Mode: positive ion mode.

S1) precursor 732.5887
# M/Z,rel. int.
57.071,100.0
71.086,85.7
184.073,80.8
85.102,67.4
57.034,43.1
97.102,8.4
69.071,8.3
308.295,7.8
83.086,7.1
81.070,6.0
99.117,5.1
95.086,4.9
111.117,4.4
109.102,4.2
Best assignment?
[M+H]+ of PC O-33:1, C41H82NO7P (rule-based lipid annotation). tR 18.3 min.
Peak formulas, by exact mass: 57.034 C3H5O+ | 57.071 C4H9+ | 69.071 C5H9+ | 71.086 C5H11+ | 81.070 C6H9+ | 83.086 C6H11+ | 85.102 C6H13+ | 95.086 C7H11+ | 97.102 C7H13+ | 99.117 C7H15+ | 109.102 C8H13+ | 111.117 C8H15+ | 184.073 C5H15NO4P+ | 308.295 C20H38NO+

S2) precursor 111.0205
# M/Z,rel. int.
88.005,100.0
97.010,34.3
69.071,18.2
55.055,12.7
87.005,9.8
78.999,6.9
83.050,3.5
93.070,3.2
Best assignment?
Unknown. tR 18.4 min.

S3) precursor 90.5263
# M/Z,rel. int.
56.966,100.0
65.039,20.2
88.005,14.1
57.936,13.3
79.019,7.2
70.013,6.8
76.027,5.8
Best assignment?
No annotation. tR 18.4 min.

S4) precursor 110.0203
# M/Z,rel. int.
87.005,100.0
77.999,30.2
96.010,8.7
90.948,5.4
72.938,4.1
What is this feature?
Unassigned. tR 18.4 min.

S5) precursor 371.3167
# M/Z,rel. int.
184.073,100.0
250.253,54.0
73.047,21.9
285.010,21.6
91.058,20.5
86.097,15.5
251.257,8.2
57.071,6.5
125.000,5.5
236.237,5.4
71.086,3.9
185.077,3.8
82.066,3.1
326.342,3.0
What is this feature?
Unknown. tR 18.4 min.

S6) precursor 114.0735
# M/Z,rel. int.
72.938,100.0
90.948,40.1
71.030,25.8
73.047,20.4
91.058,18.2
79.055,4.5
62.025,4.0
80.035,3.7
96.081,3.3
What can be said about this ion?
No annotation. tR 18.5 min.

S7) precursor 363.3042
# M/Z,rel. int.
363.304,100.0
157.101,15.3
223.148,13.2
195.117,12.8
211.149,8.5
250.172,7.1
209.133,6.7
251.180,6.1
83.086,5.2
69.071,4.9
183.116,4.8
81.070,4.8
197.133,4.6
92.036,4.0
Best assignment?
The ion is C27H39+. Confidence 0.91. tR 18.5 min.
Peak formulas, by exact mass: 69.071 C5H9+ | 81.070 C6H9+ | 83.086 C6H11+ | 157.101 C12H13+ | 197.133 C15H17+ | 209.133 C16H17+ | 211.149 C16H19+ | 223.148 C17H19+ | 250.172 C19H22+• | 251.180 C19H23+ | 363.304 C27H39+ (precursor)

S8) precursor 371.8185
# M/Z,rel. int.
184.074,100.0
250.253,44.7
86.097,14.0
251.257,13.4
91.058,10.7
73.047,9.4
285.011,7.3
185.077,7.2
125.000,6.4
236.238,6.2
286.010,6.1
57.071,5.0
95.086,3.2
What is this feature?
Unknown. tR 18.5 min.

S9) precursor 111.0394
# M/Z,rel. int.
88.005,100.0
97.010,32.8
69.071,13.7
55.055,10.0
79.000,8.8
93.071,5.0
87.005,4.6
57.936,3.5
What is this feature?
Unknown. tR 18.6 min.

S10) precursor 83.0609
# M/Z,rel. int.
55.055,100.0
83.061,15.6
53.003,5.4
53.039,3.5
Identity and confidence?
No confident match or formula. tR 18.6 min.

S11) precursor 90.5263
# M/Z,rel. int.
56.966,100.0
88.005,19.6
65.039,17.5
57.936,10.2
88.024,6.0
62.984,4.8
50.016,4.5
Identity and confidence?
No annotation. tR 18.6 min.

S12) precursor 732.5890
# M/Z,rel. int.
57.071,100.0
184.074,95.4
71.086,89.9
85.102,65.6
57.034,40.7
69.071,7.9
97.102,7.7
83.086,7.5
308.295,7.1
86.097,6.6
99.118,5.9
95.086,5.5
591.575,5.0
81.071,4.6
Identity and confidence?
The ion is C41H83NO7P+. Likely class: Glycerophospholipids. Confidence 0.93. tR 18.7 min.
Peak formulas, by exact mass: 57.034 C3H5O+ | 57.071 C4H9+ | 69.071 C5H9+ | 71.086 C5H11+ | 81.071 C6H9+ | 83.086 C6H11+ | 85.102 C6H13+ | 86.097 C5H12N+ | 95.086 C7H11+ | 97.102 C7H13+ | 99.118 C7H15+ | 184.074 C5H15NO4P+ | 591.575 C39H75O3+

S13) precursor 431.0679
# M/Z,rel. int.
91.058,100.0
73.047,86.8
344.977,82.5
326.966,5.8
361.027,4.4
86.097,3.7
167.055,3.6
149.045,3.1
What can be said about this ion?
Unknown. tR 18.7 min.

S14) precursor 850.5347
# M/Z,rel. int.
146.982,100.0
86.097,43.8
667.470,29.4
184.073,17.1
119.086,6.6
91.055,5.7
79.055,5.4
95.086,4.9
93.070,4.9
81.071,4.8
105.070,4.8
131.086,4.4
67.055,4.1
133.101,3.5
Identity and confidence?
Likely formula C48H78NO8P ([M+Na]+, ion C48H78NNaO8P+). Confidence 0.91. tR 18.7 min.
Peak formulas, by exact mass: 67.055 C5H7+ | 79.055 C6H7+ | 81.071 C6H9+ | 86.097 C5H12N+ | 91.055 C7H7+ | 93.070 C7H9+ | 95.086 C7H11+ | 105.070 C8H9+ | 119.086 C9H11+ | 131.086 C10H11+ | 146.982 C2H5NaO4P+ | 667.470 C36H69NaO7P+

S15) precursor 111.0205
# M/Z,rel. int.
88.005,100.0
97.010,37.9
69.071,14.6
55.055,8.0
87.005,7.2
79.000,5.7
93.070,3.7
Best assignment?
No annotation. tR 18.8 min.

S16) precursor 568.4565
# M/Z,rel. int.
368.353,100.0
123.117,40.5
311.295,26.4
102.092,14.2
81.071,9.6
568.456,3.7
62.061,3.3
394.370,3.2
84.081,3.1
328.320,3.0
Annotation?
Likely formula C33H61NO6 ([M+H]+, ion C33H62NO6+). Confidence 0.97. tR 18.8 min.
Structure candidates for C33H61NO6 [M+H]+, most likely first: CCCCCCCCCCCCCCCCCC(=O)OCCN1C(C)(C)CC(OC(=O)CCC(=O)O)CC1(C)C (in silico) 0.22 | other 0.78
Peak formulas, by exact mass: 81.071 C6H9+ | 102.092 C5H12NO+ | 123.117 C9H15+ | 368.353 C23H46NO2+ | 568.456 C33H62NO6+ (precursor)

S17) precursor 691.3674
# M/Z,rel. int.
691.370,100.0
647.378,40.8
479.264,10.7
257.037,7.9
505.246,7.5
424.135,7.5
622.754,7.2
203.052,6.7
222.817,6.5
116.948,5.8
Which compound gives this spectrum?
Not annotated. tR 18.9 min.

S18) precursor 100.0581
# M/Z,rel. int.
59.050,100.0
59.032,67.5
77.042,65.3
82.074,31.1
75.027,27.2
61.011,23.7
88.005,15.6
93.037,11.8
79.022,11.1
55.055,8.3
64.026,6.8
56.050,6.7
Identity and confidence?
Not annotated. tR 19.0 min.

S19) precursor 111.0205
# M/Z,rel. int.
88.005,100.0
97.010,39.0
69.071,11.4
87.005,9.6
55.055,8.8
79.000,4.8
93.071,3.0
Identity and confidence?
No confident match or formula. tR 19.0 min.

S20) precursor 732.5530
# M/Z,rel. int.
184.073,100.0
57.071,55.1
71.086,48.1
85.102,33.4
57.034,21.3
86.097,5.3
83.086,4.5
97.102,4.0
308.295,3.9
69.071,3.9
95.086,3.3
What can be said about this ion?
[M+H]+ of PC 32:1, C40H78NO8P (rule-based lipid annotation). tR 19.1 min.
Peak formulas, by exact mass: 57.034 C3H5O+ | 57.071 C4H9+ | 71.086 C5H11+ | 83.086 C6H11+ | 85.102 C6H13+ | 86.097 C5H12N+ | 184.073 C5H15NO4P+

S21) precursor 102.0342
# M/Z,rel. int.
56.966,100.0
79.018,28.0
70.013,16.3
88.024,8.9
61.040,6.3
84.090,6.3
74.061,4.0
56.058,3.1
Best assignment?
Not annotated. tR 19.1 min.

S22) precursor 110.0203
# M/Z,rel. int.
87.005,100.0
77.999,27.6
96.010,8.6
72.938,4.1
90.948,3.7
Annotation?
No confident match or formula. tR 19.1 min.

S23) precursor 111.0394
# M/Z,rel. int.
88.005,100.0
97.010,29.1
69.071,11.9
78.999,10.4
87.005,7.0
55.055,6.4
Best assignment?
Not annotated. tR 19.1 min.

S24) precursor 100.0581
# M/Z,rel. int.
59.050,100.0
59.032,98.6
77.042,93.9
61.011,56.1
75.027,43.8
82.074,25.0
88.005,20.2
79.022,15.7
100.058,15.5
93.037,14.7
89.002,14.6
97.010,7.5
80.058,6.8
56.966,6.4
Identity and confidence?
No annotation. tR 19.2 min.

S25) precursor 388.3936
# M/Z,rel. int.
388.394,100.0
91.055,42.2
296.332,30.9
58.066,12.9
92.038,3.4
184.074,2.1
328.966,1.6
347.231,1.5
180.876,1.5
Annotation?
N-Benzyldimethylstearyl ammonium, CCCCCCCCCCCCCCCCCC[N+](C)(C)Cc1ccccc1 or a close isomer (C27H50N, [M]+). Confidence 0.96. tR 19.2 min.
Structure candidates for C27H50N [M]+, most likely first: N-Benzyldimethylstearyl ammonium, CCCCCCCCCCCCCCCCCC[N+](C)(C)Cc1ccccc1 0.96 | other 0.04
Peak formulas, by exact mass: 58.066 C3H8N+ | 91.055 C7H7+ | 296.332 C20H42N+ | 388.394 C27H50N+ (precursor)

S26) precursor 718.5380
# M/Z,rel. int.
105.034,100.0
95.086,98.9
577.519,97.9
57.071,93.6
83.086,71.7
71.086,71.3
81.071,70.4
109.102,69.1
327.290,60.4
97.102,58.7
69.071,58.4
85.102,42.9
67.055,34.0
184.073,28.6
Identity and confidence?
The ion is C39H77NO8P+. Confidence 1.00. tR 19.2 min.
Peak formulas, by exact mass: 57.071 C4H9+ | 67.055 C5H7+ | 69.071 C5H9+ | 71.086 C5H11+ | 81.071 C6H9+ | 83.086 C6H11+ | 85.102 C6H13+ | 95.086 C7H11+ | 97.102 C7H13+ | 105.034 C7H5O+ | 109.102 C8H13+ | 184.073 C5H15NO4P+ | 327.290 C20H39O3+

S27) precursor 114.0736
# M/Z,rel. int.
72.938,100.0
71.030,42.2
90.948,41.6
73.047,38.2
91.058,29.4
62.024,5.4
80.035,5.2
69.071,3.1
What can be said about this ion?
Unknown. tR 19.2 min.

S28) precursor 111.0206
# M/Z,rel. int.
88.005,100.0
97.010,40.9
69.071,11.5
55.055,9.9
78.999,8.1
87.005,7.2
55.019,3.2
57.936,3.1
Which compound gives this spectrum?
Not annotated. tR 19.2 min.

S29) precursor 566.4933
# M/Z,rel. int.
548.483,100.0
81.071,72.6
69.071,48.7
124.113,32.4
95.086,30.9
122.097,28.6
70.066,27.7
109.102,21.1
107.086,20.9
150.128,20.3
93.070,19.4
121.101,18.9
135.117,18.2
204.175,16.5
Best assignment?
Tentative composition C38H64NO2+. Confidence 0.76. tR 19.2 min.
Peak formulas, by exact mass: 69.071 C5H9+ | 70.066 C4H8N+ | 81.071 C6H9+ | 93.070 C7H9+ | 95.086 C7H11+ | 107.086 C8H11+ | 109.102 C8H13+ | 121.101 C9H13+ | 122.097 C8H12N+ | 124.113 C8H14N+ | 135.117 C10H15+ | 150.128 C10H16N+ | 204.175 C14H22N+ | 548.483 C38H62NO+

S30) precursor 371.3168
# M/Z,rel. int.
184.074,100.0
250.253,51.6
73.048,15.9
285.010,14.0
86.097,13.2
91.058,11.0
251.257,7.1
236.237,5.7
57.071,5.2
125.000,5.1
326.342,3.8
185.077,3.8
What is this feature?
No confident match or formula. tR 19.2 min.

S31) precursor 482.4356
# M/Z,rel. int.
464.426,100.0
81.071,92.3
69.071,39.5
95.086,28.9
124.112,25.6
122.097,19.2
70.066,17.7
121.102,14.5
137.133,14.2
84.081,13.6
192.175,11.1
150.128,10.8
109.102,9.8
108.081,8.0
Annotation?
Tentative composition C33H56NO+. Confidence 0.65. tR 19.2 min.
Peak formulas, by exact mass: 69.071 C5H9+ | 70.066 C4H8N+ | 81.071 C6H9+ | 84.081 C5H10N+ | 95.086 C7H11+ | 108.081 C7H10N+ | 109.102 C8H13+ | 121.102 C9H13+ | 122.097 C8H12N+ | 124.112 C8H14N+ | 137.133 C10H17+ | 150.128 C10H16N+ | 192.175 C13H22N+ | 464.426 C33H54N+

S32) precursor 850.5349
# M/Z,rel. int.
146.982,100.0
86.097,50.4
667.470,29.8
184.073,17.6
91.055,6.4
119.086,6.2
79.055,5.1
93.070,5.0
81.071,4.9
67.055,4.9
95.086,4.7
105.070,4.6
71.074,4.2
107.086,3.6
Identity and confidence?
Likely formula C48H78NO8P ([M+Na]+, ion C48H78NNaO8P+). Confidence 0.91. tR 19.3 min.
Peak formulas, by exact mass: 67.055 C5H7+ | 79.055 C6H7+ | 81.071 C6H9+ | 86.097 C5H12N+ | 91.055 C7H7+ | 93.070 C7H9+ | 95.086 C7H11+ | 105.070 C8H9+ | 119.086 C9H11+ | 146.982 C2H5NaO4P+ | 667.470 C36H69NaO7P+

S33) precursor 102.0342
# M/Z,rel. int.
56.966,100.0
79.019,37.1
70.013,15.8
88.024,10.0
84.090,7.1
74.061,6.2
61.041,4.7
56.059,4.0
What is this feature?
No confident match or formula. tR 19.3 min.

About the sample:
Organism: Caenorhabditis elegans
Mass spectrometer: Q Exactive HF
Sample metadata: material: spent medium (exo-metabolome); method: MS2 acquisition: top5; genotype: glo-1 null mutant
Project: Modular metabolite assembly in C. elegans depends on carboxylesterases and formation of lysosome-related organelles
